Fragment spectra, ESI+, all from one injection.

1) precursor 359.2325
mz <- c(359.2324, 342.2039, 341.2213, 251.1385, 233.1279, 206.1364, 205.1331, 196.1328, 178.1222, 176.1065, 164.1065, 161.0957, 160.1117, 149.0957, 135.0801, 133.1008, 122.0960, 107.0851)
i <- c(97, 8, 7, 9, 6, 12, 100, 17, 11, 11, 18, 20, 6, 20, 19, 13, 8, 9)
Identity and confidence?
The ion is C21H31N2O3+. Retention time: 281 s.

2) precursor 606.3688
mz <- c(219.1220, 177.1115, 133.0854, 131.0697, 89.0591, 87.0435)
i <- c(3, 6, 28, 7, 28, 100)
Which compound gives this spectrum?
Likely formula C26H52O14 ([M+NH4]+, ion C26H56NO14+). Retention time: 286 s.
Chance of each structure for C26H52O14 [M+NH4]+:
- CC(=O)OCCOCCOCCOCCOCCOCCOCCOCCOCCOCCOCCOCCO (in silico) 0.23
- other 0.77

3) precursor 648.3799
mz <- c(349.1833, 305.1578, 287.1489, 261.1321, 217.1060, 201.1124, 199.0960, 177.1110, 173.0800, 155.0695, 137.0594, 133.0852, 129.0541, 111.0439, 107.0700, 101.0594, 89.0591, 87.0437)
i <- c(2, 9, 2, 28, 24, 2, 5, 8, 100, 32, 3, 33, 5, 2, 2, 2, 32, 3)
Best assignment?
Likely formula C28H54O15 ([M+NH4]+, ion C28H58NO15+). Retention time: 296 s.
Chance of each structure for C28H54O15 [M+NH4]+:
- O=C(O)CCCCC(=O)OCCOCCOCCOCCOCCOCCOCCOCCOCCOCCOCCO 0.43
- other 0.57

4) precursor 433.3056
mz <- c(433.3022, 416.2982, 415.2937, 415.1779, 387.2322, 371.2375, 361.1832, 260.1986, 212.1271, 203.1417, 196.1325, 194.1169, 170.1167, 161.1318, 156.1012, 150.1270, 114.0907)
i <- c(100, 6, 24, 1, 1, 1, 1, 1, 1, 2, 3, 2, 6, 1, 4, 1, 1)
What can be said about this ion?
The ion is C25H41N2O4+. Retention time: 297 s.

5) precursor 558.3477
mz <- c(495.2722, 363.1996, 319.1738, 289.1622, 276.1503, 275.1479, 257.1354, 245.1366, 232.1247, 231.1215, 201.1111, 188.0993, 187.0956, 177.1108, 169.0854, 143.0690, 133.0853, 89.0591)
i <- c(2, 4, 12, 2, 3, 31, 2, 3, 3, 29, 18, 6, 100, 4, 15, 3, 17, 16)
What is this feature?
Likely formula C25H48O12 ([M+NH4]+, ion C25H52NO12+). Retention time: 298 s.

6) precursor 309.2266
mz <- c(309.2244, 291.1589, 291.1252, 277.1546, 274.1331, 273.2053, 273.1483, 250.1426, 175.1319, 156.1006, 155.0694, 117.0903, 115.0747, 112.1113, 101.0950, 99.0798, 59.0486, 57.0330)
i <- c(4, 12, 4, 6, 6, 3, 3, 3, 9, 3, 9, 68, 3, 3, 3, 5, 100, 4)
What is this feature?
Likely formula C15H32O6 ([M+H]+, ion C15H33O6+). Retention time: 300 s.
Chance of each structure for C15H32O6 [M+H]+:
- PPG (5), CC(O)COC(C)COC(C)COC(C)COC(C)CO 0.30
- CC(O)COCC(C)OC(C)COCC(C)OC(C)CO 0.04
- CC(O)COC(C)COCC(C)OCC(C)OCC(C)O 0.04
- other 0.62

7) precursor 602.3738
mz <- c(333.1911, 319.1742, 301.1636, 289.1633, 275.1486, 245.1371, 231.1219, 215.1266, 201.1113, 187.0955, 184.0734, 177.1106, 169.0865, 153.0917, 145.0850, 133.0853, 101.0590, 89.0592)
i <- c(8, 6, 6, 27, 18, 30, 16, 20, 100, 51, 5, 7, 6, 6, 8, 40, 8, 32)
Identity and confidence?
Likely formula C27H52O13 ([M+NH4]+, ion C27H56NO13+). Retention time: 307 s.
Chance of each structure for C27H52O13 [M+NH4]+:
- C#CCOCCOCCOCCOCCOCCOCCOCCOCCOCCOCCOCCOCCO 0.35
- other 0.65

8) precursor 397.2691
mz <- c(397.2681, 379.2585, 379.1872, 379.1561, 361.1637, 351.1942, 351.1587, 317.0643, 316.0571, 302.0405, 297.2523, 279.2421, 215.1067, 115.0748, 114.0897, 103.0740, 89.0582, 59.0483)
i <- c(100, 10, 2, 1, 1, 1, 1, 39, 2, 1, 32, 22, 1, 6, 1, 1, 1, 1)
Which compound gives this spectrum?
No confident match or formula. Retention time: 315 s.

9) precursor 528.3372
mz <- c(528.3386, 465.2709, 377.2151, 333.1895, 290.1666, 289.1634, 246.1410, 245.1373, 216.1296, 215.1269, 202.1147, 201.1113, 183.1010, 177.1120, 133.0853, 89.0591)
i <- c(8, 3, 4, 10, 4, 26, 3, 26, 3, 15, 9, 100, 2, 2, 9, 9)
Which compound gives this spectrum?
Likely formula C24H46O11 ([M+NH4]+, ion C24H50NO11+). Retention time: 319 s.

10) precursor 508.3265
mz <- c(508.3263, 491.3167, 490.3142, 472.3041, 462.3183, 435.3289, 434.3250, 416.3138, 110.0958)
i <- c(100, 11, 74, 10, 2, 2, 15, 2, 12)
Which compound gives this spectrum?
The ion is C28H46NO7+. Retention time: 326 s.

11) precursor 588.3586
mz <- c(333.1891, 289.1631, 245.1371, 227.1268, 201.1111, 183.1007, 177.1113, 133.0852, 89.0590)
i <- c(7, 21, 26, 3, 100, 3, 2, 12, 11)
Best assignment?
Likely formula C26H50O13 ([M+NH4]+, ion C26H54NO13+). Retention time: 332 s.
Chance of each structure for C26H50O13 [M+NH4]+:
- O=C(CCCCCCC(=O)OCCOCCOCCOCCOCCO)OCCOCCOCCOCCO (in silico) 0.19
- other 0.81

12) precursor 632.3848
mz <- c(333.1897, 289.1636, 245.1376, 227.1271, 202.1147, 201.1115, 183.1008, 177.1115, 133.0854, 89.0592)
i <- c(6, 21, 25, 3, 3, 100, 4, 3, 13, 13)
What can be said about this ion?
Likely formula C28H54O14 ([M+NH4]+, ion C28H58NO14+). Retention time: 338 s.
Chance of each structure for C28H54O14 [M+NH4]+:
- O=C(CCCCCCC(=O)OCCOCCOCCOCCOCCO)OCCOCCOCCOCCOCCO (in silico) 0.13
- O=C(O)CCCCCCC(=O)OCCOCCOCCOCCOCCOCCOCCOCCOCCOCCO (in silico) 0.06
- other 0.81

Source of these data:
Source given for the study: environmental samples
Acquired on: LTQ Orbitrap Elite
Preparation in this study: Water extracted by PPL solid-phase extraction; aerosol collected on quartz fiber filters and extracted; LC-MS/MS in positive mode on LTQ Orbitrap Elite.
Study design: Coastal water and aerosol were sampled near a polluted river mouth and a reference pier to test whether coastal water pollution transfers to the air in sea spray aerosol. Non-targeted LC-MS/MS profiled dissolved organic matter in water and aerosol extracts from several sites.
This injection: latitude and longitude as deposited: 32.63 N, 117.14 W; material: seawater or river water; method: LC-MS/MS positive mode, LTQ Orbitrap Elite; setting: surf zone; extract: PPL solid-phase extraction
Dataset: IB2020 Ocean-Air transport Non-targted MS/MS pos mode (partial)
